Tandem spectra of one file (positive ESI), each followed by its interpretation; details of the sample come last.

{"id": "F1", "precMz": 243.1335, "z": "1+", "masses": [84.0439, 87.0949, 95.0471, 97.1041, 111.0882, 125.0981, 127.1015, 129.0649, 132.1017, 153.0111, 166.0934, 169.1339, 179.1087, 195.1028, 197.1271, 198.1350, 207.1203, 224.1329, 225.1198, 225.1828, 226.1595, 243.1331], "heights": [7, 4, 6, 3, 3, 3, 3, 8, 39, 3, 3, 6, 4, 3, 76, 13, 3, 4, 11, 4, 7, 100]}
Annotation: C11H19N2O4+; most likely C11H18N2O4 as [M+H]+. No structure assigned. (p = 0.94). Elutes at 136 s.
Peak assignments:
  243.1331 precursor
  197.1271 C10H17N2O2+ (CH2O2 lost)
  169.1339 C9H17N2O+ (C2H2O3 lost)
  132.1017 C6H14NO2+
  129.0649 C5H9N2O2+
  84.0439 C4H6NO+
Ranked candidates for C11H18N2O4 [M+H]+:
  Pyroglutamylleucine, CC(C)CC(NC(=O)C1CCC(=O)N1)C(=O)O 31%
  PyroglutamylIsoleucine, CCC(C)C(NC(=O)C1CCC(=O)N1)C(=O)O 8%
  none of these 61%

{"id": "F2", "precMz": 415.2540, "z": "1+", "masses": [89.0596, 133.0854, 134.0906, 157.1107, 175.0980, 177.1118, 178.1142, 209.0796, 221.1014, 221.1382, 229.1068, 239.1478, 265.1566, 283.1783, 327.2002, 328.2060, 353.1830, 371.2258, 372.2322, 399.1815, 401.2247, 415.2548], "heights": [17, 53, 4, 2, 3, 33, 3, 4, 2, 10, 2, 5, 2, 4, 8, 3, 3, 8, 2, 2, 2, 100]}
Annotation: Formula C18H38O10, ion [M+H]+. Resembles Nonaethylene glycol (OCCOCCOCCOCCOCCOCCOCCOCCOCCO) but not peak for peak; possibly an isomer. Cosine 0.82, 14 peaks. Elutes at 139 s.
Peak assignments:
  415.2548 precursor
  371.2258 C16H35O9+ (C2H4O lost)
  327.2002 C14H31O8+ (C4H8O2 lost)
  239.1478 C10H23O6+
  221.1382 C10H21O5+
  177.1118 C8H17O4+
  133.0854 C6H13O3+
  89.0596 C4H9O2+

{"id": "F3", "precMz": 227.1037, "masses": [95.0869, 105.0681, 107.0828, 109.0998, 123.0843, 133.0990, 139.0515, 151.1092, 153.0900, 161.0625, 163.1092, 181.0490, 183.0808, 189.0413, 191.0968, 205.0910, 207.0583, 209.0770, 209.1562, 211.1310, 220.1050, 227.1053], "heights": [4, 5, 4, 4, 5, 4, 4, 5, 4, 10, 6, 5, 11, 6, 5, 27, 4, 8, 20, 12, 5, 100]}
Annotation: Unassigned. Elutes at 144 s.

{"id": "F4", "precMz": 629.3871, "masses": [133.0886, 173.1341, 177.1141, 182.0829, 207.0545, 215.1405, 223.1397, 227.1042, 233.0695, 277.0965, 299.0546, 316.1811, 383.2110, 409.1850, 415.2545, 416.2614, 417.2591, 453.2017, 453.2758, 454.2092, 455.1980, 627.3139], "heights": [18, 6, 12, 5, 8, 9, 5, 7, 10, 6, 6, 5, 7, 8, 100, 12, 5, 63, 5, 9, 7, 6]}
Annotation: No confident match or formula. Elutes at 161 s.

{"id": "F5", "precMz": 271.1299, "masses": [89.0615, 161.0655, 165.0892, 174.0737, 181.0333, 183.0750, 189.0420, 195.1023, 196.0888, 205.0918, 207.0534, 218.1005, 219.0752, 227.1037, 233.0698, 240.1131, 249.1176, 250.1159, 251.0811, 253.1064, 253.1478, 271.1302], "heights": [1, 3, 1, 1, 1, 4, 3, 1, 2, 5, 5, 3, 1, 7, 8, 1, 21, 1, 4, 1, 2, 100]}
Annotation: No confident match or formula. Elutes at 173 s.

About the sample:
Study organism: Homo sapiens
Acquired on: maXis
Preparation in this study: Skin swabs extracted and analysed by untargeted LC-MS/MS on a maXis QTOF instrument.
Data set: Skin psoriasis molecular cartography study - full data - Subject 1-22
Keywords: Skin, Psoriasis
